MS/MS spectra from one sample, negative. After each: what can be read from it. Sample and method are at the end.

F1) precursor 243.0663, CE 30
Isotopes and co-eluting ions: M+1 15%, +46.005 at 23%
1. 243.0659:100.0% = C14H11O4- precursor
2. 165.0189:18.8% = C8H5O4- (loss of C6H6)
3. 121.0293:8.3% = C7H5O2- (loss of C7H6O2)
4. 199.0761:8.2% = C13H11O2- (loss of CO2)
5. 145.0292:6.5% = C9H5O2- (loss of C5H6O2)
6. 143.0501:3.2% = C10H7O- (loss of C4H4O3)
7. 79.0186:3.2% = C5H3O- (loss of C9H8O3)
8. 97.0294:3.2% = C5H5O2- (loss of C9H6O2)
9. 157.0656:2.9% = C11H9O- (loss of C3H2O3)
10. 196.0643:2.1%
What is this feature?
The ion is C14H11O4-. Class: Benzene and substituted derivatives. Observed at 11.7 min.

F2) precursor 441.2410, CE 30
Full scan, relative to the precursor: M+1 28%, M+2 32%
1. 405.2639:100.0% = C24H37O5- (loss of HCl)
2. 441.2391:54.6% = C24H38ClO5- precursor
3. 67.9175:17.8%
4. 423.2740:14.4%
5. 61.9882:14.1%
6. 406.2671:9.7%
7. 67.9135:8.4%
8. 129.0917:4.6% = C7H13O2-
9. 101.0243:4.4% = C4H5O3-
10. 96.9604:4.2%
What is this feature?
The ion is C24H38ClO5-. Class: Steroids and steroid derivatives. This ion alone may not settle the call. Observed at 11.8 min.

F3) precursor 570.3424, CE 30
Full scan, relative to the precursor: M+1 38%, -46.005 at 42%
1. 570.3435:100.0% = C33H48NO7- precursor
2. 180.0664:38.9% = C9H10NO3-
3. 526.3529:5.4% = C32H48NO5- (loss of CO2)
4. 119.0500:5.0% = C8H7O-
5. 74.0247:3.7% = C2H4NO2-
6. 96.9600:3.2%
7. 61.9882:3.2%
8. 163.0403:3.0% = C9H7O3-
9. 51.9296:2.4%
10. 464.2992:2.2%
What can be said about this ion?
The ion is C33H48NO7-. Class: Steroids and steroid derivatives. Observed at 11.8 min.

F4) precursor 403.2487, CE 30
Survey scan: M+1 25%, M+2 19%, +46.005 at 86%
1. 403.2484:100.0% = C24H35O5- precursor
2. 289.2170:9.6% = C19H29O2- (loss of C5H6O3)
3. 333.2068:2.7% = C20H29O4- (loss of C4H6O)
4. 287.2014:1.8% = C19H27O2- (loss of C5H8O3)
5. 69.0345:1.8% = C4H5O-
6. 315.1953:1.3% = C20H27O3- (loss of C4H8O2)
7. 359.2201:1.1%
8. 109.0658:0.8% = C7H9O-
9. 385.2371:0.7% = C24H33O4- (loss of H2O)
10. 341.2489:0.5% = C23H33O2- (loss of CH2O3)
What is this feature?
The ion is C24H35O5-. Class: Steroids and steroid derivatives. Observed at 11.8 min.

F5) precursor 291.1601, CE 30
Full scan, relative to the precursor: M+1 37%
1. 291.1597:100.0% = C17H23O4- precursor
2. 247.1703:17.7% = C16H23O2- (loss of CO2)
3. 122.0375:10.2% = C7H6O2-•
4. 123.0452:9.2% = C7H7O2- (loss of C10H16O2)
5. 135.0447:8.0% = C8H7O2- (loss of C9H16O2)
6. 219.0572:7.7%
What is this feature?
Ion C17H23O4-, likely [M-H]- of C17H24O4; structure open. Observed at 12.0 min.
Ranked candidates for C17H24O4 [M-H]-: O=C(O)CCCCCCC=CCCc1cc(O)cc(O)c1 (in silico) (9%); Cc1cc(O)cc2c1OC(C)(CCCC(C)C(=O)O)CC2 (4%); other (87%)

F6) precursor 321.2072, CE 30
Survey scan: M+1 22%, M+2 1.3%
1. 321.2070:100.0% = C19H29O4- precursor
2. 303.1966:5.8% = C19H27O3- (loss of H2O)
3. 163.1127:3.8% = C11H15O- (loss of C8H14O3)
4. 277.2171:3.7% = C18H29O2- (loss of CO2)
5. 157.0868:1.6% = C8H13O3- (loss of C11H16O)
6. 205.1234:1.1% = C13H17O2- (loss of C6H12O2)
7. 285.1861:1.0% = C19H25O2- (loss of 2 H2O)
8. 113.0970:0.7% = C7H13O-
9. 243.1748:0.7% = C17H23O- (loss of C2H6O3)
10. 97.0655:0.6% = C6H9O-
Annotation?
The ion is C19H29O4-. Observed at 12.0 min.

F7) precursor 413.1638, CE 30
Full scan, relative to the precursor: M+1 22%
1. 413.1631:100.0% = C20H29O7S- precursor
2. 79.9574:20.5%
3. 229.0173:19.3% = C9H9O5S- (loss of C11H20O2)
4. 149.0607:15.1% = C9H9O2-
5. 333.2069:11.8% = C20H29O4- (loss of SO3)
6. 96.9599:4.2% = HO4S-
7. 136.0526:2.5% = C8H8O2-•
8. 165.0551:1.7% = C9H9O3-
9. 80.9650:1.5% = HO3S-
10. 183.1386:1.2% = C11H19O2-
Which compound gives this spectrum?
Ion C20H29O7S-, likely [M-H]- of C20H30O7S; structure open. Observed at 12.0 min.

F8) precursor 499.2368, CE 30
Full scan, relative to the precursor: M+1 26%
1. 499.2368:100.0% = C25H39O8S- precursor
2. 419.2794:30.7% = C25H39O5- (loss of SO3)
3. 149.0609:19.6% = C9H9O2-
4. 79.9574:19.1%
5. 67.9174:15.7%
6. 229.0172:12.4% = C9H9O5S-
7. 96.9597:7.1% = HO4S-
8. 136.0530:4.6% = C8H8O2-•
9. 269.2120:3.4% = C16H29O3-
10. 165.0558:2.5% = C9H9O3-
Best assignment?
Ion C25H39O8S-, likely [M-H]- of C25H40O8S; structure open. Observed at 12.0 min.

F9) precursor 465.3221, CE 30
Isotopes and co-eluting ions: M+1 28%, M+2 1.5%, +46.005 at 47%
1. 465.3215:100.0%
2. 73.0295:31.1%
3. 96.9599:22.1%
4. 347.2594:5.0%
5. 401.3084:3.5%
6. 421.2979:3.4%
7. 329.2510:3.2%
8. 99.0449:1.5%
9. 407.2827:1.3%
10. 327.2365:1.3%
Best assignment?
Not annotated. Observed at 12.1 min.

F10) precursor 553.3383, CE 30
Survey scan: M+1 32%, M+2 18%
1. 553.3375:100.0% = C30H49O9- precursor
2. 59.0138:6.5% = C2H3O2-
3. 96.9599:4.5%
4. 89.0245:4.3% = C3H5O3-
5. 391.2886:4.1%
6. 101.0245:3.0% = C4H5O3-
7. 71.0141:2.9% = C3H3O2-
8. 373.2751:2.5% = C24H37O3- (loss of C6H12O6)
9. 113.0243:2.2% = C5H5O3-
10. 507.2035:2.1%
Which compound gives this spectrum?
Ion C30H49O9-, likely [M-H]- of C30H50O9; structure open. Observed at 12.1 min.
Ranked candidates for C30H50O9 [M-H]-: CC(CCC(=O)O)C1CCC2C3CC(OC4OC(CO)C(O)C(O)C4O)C4CC(O)CCC4(C)C3CCC12C (13%); CC(CCC(=O)O)C1CCC2C3CCC4CC(OC5OC(CO)C(O)C(O)C5O)CCC4(C)C3CC(O)C12C (11%); chenodeoxycholic acid-3-O-glucoside, CC(CCC(=O)O)C1CCC2C3C(O)CC4CC(OC5OC(CO)C(O)C(O)C5O)CCC4(C)C3CCC12C (5%); other (71%)

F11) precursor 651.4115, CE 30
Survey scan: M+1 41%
1. 605.4051:100.0% = C35H57O8- (loss of CH2O2)
2. 651.4122:89.0% = C36H59O10- precursor
3. 131.0346:31.7% = C5H7O4-
4. 606.4156:12.2% = C35H58O8-•
5. 461.3035:11.7%
6. 59.0137:11.6% = C2H3O2-
7. 479.0814:10.4%
8. 317.0475:9.8%
9. 621.5310:9.5%
10. 120.9722:9.1%
Which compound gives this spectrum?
The ion is C36H59O10-. Class: Prenol lipids. Observed at 12.1 min.

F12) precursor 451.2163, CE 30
1. 451.2157:100.0% = C24H35O6S- precursor
2. 96.9600:97.8% = HO4S-
3. 405.2643:75.6%
4. 406.2675:7.8%
Best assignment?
Ion C24H35O6S-, likely [M-H]- of C24H36O6S; structure open. Class: Steroids and steroid derivatives. Observed at 12.1 min.

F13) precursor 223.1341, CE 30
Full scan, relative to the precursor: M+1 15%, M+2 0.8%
1. 223.1338:100.0% = C13H19O3- precursor
2. 166.0632:59.8% = C9H10O3-•
3. 195.1388:51.4% = C12H19O2- (loss of CO)
4. 151.0399:4.6% = C8H7O3- (loss of C5H12)
5. 196.1422:4.2%
6. 167.0705:3.8% = C9H11O3- (loss of C4H8)
7. 176.8371:2.8%
8. 97.8710:1.4%
9. 156.9222:1.2%
Annotation?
Ion C13H19O3-, likely [M-H]- of C13H20O3; structure open. Observed at 12.2 min.

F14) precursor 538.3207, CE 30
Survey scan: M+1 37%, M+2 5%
1. 538.3217:100.0% = C29H48NO6S- precursor
2. 148.0436:19.9% = C5H10NO2S-
3. 446.3258:2.7% = C27H44NO4- (loss of C2H4O2S)
4. 490.3165:2.2% = C28H44NO6- (loss of CH4S)
5. 96.9598:1.4%
6. 428.3185:1.3%
7. 392.2874:0.9%
8. 378.7728:0.8%
9. 61.9883:0.8%
10. 149.0476:0.8%
Which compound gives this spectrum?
Met-CA, C29H49NO6S, [M-H]-, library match (level 2). SMILES CSCCC(NC(=O)CCC(C)C1CCC2C3C(O)CC4CC(O)CCC4(C)C3CC(O)C12C)C(=O)O. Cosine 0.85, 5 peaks. Observed at 12.2 min.

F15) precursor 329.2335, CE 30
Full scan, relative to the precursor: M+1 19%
1. 329.2331:100.0% = C18H33O5- precursor
2. 311.2226:18.1% = C18H31O4- (loss of H2O)
3. 249.2220:17.0% = C17H29O- (loss of CH4O4)
4. 293.2120:9.4% = C18H29O3- (loss of 2 H2O)
5. 267.2327:5.6% = C17H31O2- (loss of CH2O3)
6. 265.2170:2.5% = C17H29O2- (loss of CH2O2 + H2O)
7. 68.0595:1.7%
8. 285.2429:1.1% = C17H33O3- (loss of CO2)
9. 250.2244:1.0%
10. 312.2259:1.0%
What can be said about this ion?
Ion C18H33O5-, likely [M-H]- of C18H34O5; structure open. Class: Fatty Acyls. Observed at 12.2 min.

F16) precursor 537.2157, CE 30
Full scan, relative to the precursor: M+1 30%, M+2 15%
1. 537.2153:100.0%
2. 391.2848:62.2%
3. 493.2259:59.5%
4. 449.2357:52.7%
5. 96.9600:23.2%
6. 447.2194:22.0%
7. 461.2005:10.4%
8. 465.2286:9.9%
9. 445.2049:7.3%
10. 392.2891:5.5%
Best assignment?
No annotation. Observed at 12.2 min.

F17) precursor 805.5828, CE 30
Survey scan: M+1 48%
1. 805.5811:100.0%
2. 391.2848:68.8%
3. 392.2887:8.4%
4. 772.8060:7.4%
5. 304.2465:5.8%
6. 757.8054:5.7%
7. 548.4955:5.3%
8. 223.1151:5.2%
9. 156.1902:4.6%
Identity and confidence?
No annotation. Observed at 12.2 min.

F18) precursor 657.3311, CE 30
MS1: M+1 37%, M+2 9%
1. 96.9599:100.0% = HO4S-
2. 657.3306:91.9% = C33H53O11S- precursor
3. 577.3737:43.9% = C33H53O8- (loss of SO3)
4. 75.0087:7.7% = C2H3O3-
5. 481.2981:7.1% = C27H45O5S- (loss of C6H8O6)
6. 85.0293:6.4% = C4H5O2-
7. 578.3763:5.1%
8. 73.0401:4.5%
9. 113.0245:4.1% = C5H5O3-
10. 559.3633:4.0%
What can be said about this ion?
Ion C33H53O11S-, likely [M-H]- of C33H54O11S; structure open. Class: Steroids and steroid derivatives. Observed at 12.2 min.
Ranked candidates for C33H54O11S [M-H]-: CC(C)CCCC(C)C1CCC2C3CC(OS(=O)(=O)O)C4CC(OC5OC(C(=O)O)C(O)C(O)C5O)CCC4(C)C3=CCC12C (in silico) (13%); CC(C)C(CCC(C)C1CCC2C3CC=C4CC(OS(=O)(=O)O)CCC4(C)C3CCC12C)OC1OC(C(=O)O)C(O)C(O)C1O (11%); other (76%)

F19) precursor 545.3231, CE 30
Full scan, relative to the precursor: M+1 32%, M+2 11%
1. 545.3233:100.0% = C30H45N2O7- precursor
2. 154.0144:80.2% = C6H4NO4-
3. 110.0245:12.7% = C5H4NO2-
4. 372.2899:10.9% = C24H38NO2- (loss of C6H7NO5)
5. 390.3009:6.1% = C24H40NO3- (loss of C6H5NO4)
6. 82.0297:4.0% = C4H4NO-
7. 148.8259:1.8%
Identity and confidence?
Ion C30H45N2O7-, likely [M-H]- of C30H46N2O7; structure open. Class: Steroids and steroid derivatives. Observed at 12.3 min.

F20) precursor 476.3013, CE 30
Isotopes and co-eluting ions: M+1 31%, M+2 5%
1. 84.0090:100.0% = C3H2NO2-
2. 61.9883:26.7%
3. 408.2835:15.4%
4. 102.0559:8.7% = C4H8NO2-
5. 280.1249:3.0%
6. 78.9589:2.7%
7. 433.3324:2.1%
8. 52.9284:2.1%
Best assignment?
The ion is C27H42NO6-. This ion alone may not settle the call. Observed at 12.3 min.

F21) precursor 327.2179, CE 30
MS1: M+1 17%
1. 327.2177:100.0% = C18H31O5- precursor
2. 265.2171:22.9% = C17H29O2- (loss of CH2O3)
3. 309.2071:20.7% = C18H29O4- (loss of H2O)
4. 247.2068:6.0% = C17H27O- (loss of CH4O4)
5. 139.1129:4.5% = C9H15O- (loss of C9H16O4)
6. 125.0973:3.8% = C8H13O-
7. 183.1023:2.4% = C10H15O3- (loss of C8H16O2)
8. 96.9597:2.1%
9. 266.2197:1.8%
10. 283.2268:1.7% = C17H31O3- (loss of CO2)
Annotation?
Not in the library, but it fragments like 4-Oxododecanedioic acid (O=C(O)CCCCCCCC(=O)CCC(=O)O) offset by +84.0939 = +C6H12. So [M-H]- of C18H32O5. The link is tentative. Observed at 12.3 min.

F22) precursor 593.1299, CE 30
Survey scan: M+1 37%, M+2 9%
1. 121.0293:100.0% = C7H5O2-
2. 209.0453:47.9% = C10H9O5-
3. 593.1293:34.6% = C30H25O13- precursor
4. 165.0191:6.3% = C8H5O4-
5. 417.0968:3.6%
6. 549.1031:3.1%
7. 313.0715:3.1%
8. 122.0326:2.6%
9. 225.0554:2.1%
10. 210.0485:2.1%
Annotation?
The ion is C30H25O13-. Observed at 12.4 min.

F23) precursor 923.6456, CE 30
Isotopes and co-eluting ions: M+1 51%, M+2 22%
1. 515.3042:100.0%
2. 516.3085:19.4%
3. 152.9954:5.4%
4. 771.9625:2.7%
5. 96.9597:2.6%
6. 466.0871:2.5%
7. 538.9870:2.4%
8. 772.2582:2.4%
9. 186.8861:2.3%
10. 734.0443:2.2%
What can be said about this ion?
Unknown. Observed at 12.4 min.

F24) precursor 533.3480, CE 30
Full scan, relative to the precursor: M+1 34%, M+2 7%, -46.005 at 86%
1. 487.3424:100.0% = C30H47O5- (loss of CH2O2)
2. 488.3457:12.6%
Annotation?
The ion is C31H49O7-. Class: Prenol lipids. Observed at 12.4 min.

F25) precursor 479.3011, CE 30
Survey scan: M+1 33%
1. 433.2955:100.0% = C26H41O5- (loss of CH2O2)
2. 451.3061:20.4% = C26H43O6- (loss of CO)
3. 479.3021:12.0% = C27H43O7- precursor
4. 434.2987:9.2%
5. 389.2706:6.1% = C24H37O4- (loss of C3H6O3)
6. 421.2933:2.6%
7. 96.9600:2.5%
8. 442.4774:2.0%
Which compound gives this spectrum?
The ion is C27H43O7-. Class: Steroids and steroid derivatives. Observed at 12.4 min.

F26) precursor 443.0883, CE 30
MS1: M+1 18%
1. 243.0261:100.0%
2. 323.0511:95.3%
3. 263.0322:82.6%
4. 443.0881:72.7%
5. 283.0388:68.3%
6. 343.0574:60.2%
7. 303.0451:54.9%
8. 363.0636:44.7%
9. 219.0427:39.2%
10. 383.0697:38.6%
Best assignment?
Unassigned. Observed at 12.4 min.

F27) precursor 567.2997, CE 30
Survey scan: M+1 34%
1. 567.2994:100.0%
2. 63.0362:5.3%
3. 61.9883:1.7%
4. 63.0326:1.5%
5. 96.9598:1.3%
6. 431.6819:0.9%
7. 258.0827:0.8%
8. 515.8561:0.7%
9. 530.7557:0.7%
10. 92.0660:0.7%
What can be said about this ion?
Unassigned. Observed at 12.5 min.

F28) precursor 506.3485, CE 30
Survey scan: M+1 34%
1. 506.3484:100.0% = C29H48NO6- precursor
2. 74.0247:11.2% = C2H4NO2-
3. 444.3476:3.9% = C28H46NO3- (loss of CH2O3)
4. 442.3317:2.5% = C28H44NO3- (loss of CH2O2 + H2O)
5. 68.0727:1.5%
6. 61.9880:1.3%
7. 95.0500:1.2% = C6H7O-
8. 68.0687:1.0%
9. 479.2105:1.0%
Best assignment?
Tentative composition C29H48NO6-. Class: Steroids and steroid derivatives. Observed at 12.5 min.

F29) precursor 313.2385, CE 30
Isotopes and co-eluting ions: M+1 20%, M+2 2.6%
1. 313.2383:100.0% = C18H33O4- precursor
2. 295.2278:4.5% = C18H31O3- (loss of H2O)
3. 171.1026:2.5% = C9H15O3- (loss of C9H18O)
4. 155.1077:1.6% = C9H15O2- (loss of C9H18O2)
5. 267.2321:1.0% = C17H31O2- (loss of CH2O2)
6. 311.2242:0.9%
7. 139.1126:0.8% = C9H15O- (loss of C9H18O3)
8. 127.1127:0.7% = C8H15O- (loss of C10H18O3)
Identity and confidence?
The ion is C18H33O4-. Class: Fatty Acyls. Observed at 12.5 min.

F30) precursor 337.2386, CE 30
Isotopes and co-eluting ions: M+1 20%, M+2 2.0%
1. 337.2384:100.0% = C20H33O4- precursor
2. 115.0399:19.2% = C5H7O3-
3. 319.2278:7.8% = C20H31O3- (loss of H2O)
4. 71.0502:3.7% = C4H7O-
5. 69.0346:3.0% = C4H5O-
6. 57.0346:2.2% = C3H5O-
7. 146.9384:1.9%
8. 102.9485:1.2%
9. 190.9281:1.1%
10. 249.1854:0.9% = C16H25O2- (loss of C4H8O2)
Identity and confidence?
Ion C20H33O4-, likely [M-H]- of C20H34O4; structure open. Observed at 12.5 min.

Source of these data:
Instrument: Thermo Scientific Q Exactive Plus
